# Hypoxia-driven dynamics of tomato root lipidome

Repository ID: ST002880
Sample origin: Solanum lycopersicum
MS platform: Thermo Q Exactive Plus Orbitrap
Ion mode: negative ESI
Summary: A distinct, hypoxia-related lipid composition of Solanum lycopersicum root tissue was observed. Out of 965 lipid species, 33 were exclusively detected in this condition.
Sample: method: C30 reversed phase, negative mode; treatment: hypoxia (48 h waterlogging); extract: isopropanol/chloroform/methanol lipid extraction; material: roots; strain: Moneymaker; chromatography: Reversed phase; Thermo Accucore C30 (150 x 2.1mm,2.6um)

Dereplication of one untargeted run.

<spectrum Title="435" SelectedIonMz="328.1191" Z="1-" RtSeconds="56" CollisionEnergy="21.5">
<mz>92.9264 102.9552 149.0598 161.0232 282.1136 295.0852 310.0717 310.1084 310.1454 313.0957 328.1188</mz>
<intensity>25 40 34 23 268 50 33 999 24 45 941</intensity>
<ann>"" "" "" "" "C17H16NO3- (CH2O2 lost)" "" "" "C18H16NO4- (H2O lost)" "" "" "precursor"</ann>
</spectrum>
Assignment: Ion formula C18H18NO5-; adduct and structure open. Confidence 1.00.

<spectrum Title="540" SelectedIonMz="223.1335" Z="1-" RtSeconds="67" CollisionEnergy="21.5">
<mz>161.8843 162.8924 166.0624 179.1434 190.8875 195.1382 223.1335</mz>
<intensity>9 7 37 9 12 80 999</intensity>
<ann>"" "" "C9H10O3-•" "C12H19O- (CO2 lost)" "" "C12H19O2- (CO lost)" "precursor"</ann>
</spectrum>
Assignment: Ion formula C13H19O3-; adduct and structure open. Possibly formed in the source. Confidence 0.98.

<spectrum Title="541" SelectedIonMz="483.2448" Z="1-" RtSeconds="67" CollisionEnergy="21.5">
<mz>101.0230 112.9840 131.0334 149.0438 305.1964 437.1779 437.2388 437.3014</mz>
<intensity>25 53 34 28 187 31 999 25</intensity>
<ann>"" "" "" "" "C15H29O6-" "" "C20H37O10- (CH2O2 lost)" ""</ann>
</spectrum>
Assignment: Ion formula C21H39O12-; adduct and structure open. Likely class: Fatty Acyls. Confidence 1.00.

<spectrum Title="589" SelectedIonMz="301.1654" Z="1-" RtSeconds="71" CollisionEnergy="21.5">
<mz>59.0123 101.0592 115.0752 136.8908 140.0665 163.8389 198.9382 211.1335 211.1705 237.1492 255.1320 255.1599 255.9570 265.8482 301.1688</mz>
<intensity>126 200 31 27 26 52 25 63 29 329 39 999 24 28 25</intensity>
<ann>"" "" "" "" "" "" "" "C12H19O3- (C3H6O3 lost)" "" "C14H21O3- (CH2O2 + H2O lost)" "" "C14H23O4- (CH2O2 lost)" "" "" "precursor"</ann>
</spectrum>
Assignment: Ion formula C15H25O6-; adduct and structure open. Confidence 0.99.

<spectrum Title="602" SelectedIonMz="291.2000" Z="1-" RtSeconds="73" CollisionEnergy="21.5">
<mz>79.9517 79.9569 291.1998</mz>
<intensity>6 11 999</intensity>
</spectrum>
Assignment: C15H31O3S-; most likely C15H32O3S as [M-H]-. No structure assigned. Likely class: Organic sulfonic acids and derivatives. Confidence 0.97.
Candidates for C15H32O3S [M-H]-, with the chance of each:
- 26% pentadecane-1-sulfonic acid, CCCCCCCCCCCCCCCS(=O)(=O)O
- 3% pentadecane-4-sulfonic acid, CCCCCCCCCCCC(CCC)S(=O)(=O)O
- 71% something else

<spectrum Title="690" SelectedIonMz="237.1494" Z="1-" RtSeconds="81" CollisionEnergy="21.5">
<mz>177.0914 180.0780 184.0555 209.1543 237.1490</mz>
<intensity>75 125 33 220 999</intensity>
<ann>"C11H13O2- (C3H8O lost)" "C10H12O3-•" "" "C13H21O2- (CO lost)" "precursor"</ann>
</spectrum>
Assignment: Ion formula C14H21O3-; adduct and structure open. Confidence 0.97.

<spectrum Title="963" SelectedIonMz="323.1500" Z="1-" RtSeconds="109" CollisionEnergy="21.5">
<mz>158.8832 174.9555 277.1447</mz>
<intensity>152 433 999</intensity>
<ann>"" "" "C16H21O4- (CH2O2 lost)"</ann>
</spectrum>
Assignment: Ion formula C17H23O6-; adduct and structure open. Confidence 1.00.

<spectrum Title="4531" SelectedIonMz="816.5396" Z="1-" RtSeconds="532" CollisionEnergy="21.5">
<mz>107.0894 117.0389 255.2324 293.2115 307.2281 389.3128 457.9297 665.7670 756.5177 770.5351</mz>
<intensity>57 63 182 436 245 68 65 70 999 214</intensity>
<ann>"" "" "C16H31O2-" "C18H29O3-" "C19H31O3-" "" "" "" "C41H75NO9P- (C2H4O2 lost)" "C42H77NO9P- (CH2O2 lost)"</ann>
</spectrum>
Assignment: Ion formula C43H79NO11P-; adduct and structure open. Confidence 0.99.

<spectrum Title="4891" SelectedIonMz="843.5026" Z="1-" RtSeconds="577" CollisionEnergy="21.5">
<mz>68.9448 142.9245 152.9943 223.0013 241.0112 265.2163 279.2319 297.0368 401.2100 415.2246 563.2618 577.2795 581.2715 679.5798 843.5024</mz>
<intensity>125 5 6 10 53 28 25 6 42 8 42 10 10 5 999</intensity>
<ann>"" "" "" "C6H8O7P-" "C6H10O8P-" "C17H29O2-" "C18H31O2-" "" "C20H34O6P-" "C21H36O6P-" "C26H44O11P-" "C27H46O11P-" "C26H46O12P-" "" "precursor"</ann>
</spectrum>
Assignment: [M-H]- of PI 17:2_18:2, C44H77O13P (rule-based lipid annotation).

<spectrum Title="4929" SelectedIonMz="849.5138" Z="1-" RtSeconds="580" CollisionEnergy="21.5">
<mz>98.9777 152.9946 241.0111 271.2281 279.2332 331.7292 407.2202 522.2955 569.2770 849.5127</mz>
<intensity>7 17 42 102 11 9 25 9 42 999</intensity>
<ann>"" "" "C6H10O8P-" "C16H31O3-" "C18H31O2-" "" "C19H36O7P-" "" "" "precursor"</ann>
</spectrum>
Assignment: C43H78O14P-; most likely C43H79O14P as [M-H]-. No structure assigned. Likely class: Glycerophospholipids. Confidence 0.92.

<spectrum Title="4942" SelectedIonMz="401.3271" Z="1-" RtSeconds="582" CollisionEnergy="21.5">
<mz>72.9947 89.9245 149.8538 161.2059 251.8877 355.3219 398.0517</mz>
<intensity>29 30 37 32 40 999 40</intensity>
<ann>"" "" "" "" "" "C22H43O3- (CH2O2 lost)" ""</ann>
</spectrum>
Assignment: Ion formula C23H45O5-; adduct and structure open. Confidence 0.93.

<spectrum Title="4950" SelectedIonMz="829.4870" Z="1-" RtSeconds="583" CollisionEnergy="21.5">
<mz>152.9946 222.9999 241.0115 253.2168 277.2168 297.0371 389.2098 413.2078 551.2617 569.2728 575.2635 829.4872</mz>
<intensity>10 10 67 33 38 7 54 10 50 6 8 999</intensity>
<ann>"" "" "C6H10O8P-" "C16H29O2-" "C18H29O2-" "C9H14O9P-" "C19H34O6P-" "" "C25H44O11P-" "C25H46O12P-" "C27H44O11P-" "precursor"</ann>
</spectrum>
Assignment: Level 3: PI 16:1_18:3 | C43H75O13P | [M-H]-.

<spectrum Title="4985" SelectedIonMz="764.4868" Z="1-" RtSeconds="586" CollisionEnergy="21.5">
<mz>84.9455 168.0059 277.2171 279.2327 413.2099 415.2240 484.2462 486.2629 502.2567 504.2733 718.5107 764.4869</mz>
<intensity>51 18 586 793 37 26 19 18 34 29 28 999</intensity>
<ann>"" "C3H7NO5P-" "C18H29O2-" "C18H31O2-" "" "" "C24H39NO7P-" "C24H41NO7P-" "" "C24H43NO8P-" "" "precursor"</ann>
</spectrum>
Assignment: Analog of *OCC(COP(=O)(O)OC)O* with * = 2 chains, 36:5 in total; mass difference +57.0215, +C2H3NO. (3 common, 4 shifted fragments) That gives C42H72NO9P ([M-H]-). The scaffold is a hypothesis.

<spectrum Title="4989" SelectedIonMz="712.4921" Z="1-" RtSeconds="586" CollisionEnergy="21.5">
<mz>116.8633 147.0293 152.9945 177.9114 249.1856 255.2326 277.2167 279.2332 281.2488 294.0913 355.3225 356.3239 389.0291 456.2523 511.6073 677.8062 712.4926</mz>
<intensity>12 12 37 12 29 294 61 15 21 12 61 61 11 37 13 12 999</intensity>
<ann>"" "C5H7O5-" "" "" "C16H25O2-" "C16H31O2-" "C18H29O2-" "C18H31O2-" "C18H33O2-" "" "" "" "" "C23H39NO6P-" "" "" "precursor"</ann>
</spectrum>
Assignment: [M-H]- of PE 34:3, C39H72NO8P. Confidence 0.91.

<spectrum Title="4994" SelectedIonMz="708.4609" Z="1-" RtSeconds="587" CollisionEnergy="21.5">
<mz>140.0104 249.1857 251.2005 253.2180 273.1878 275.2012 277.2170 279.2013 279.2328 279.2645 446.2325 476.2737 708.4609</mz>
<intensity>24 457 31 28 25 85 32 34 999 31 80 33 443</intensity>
<ann>"" "C16H25O2-" "" "" "" "C18H27O2-" "" "" "C18H31O2-" "" "" "" "precursor"</ann>
</spectrum>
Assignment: Fragments are those of a phosphatidylethanolamine. Mass fits PE 16:3_18:2, C39H68NO8P, as [M-H]-.

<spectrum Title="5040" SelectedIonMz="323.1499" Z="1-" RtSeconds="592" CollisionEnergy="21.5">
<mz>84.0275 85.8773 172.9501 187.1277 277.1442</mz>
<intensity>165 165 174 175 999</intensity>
<ann>"" "" "" "" "C16H21O4- (CH2O2 lost)"</ann>
</spectrum>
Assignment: Ion formula C17H23O6-; adduct and structure open. Confidence 0.92.

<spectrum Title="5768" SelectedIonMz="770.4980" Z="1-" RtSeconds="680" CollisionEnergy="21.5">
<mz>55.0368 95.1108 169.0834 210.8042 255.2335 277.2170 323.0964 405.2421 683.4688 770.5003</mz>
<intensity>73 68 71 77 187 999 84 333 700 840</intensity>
<ann>"" "" "" "" "C16H31O2-" "C18H29O2-" "" "C27H33O3-" "" "precursor"</ann>
</spectrum>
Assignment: Ion formula C41H73NO10P-; adduct and structure open. Likely class: Glycerophospholipids. Confidence 1.00.

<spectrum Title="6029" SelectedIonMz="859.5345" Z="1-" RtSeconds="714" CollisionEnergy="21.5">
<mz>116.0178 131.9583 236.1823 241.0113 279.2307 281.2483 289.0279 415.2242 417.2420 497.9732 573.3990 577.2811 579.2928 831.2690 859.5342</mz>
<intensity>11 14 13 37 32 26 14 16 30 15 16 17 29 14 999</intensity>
<ann>"" "" "" "C6H10O8P-" "" "C18H33O2-" "" "C21H36O6P-" "" "" "C31H57O9-" "" "C27H48O11P-" "" "precursor"</ann>
</spectrum>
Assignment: C45H80O13P-; most likely C45H81O13P as [M-H]-. No structure assigned. Likely class: Glycerophospholipids. Confidence 0.95.

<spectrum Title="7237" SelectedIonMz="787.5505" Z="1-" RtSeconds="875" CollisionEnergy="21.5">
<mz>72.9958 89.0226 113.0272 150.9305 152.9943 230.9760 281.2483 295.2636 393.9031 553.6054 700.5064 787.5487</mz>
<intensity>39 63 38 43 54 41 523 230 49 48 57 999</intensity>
<ann>"" "" "" "" "" "" "C18H33O2-" "C19H35O2-" "" "" "" "precursor"</ann>
</spectrum>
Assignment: Level 3: PG 18:1_19:1 | C43H81O10P | [M-H]-.
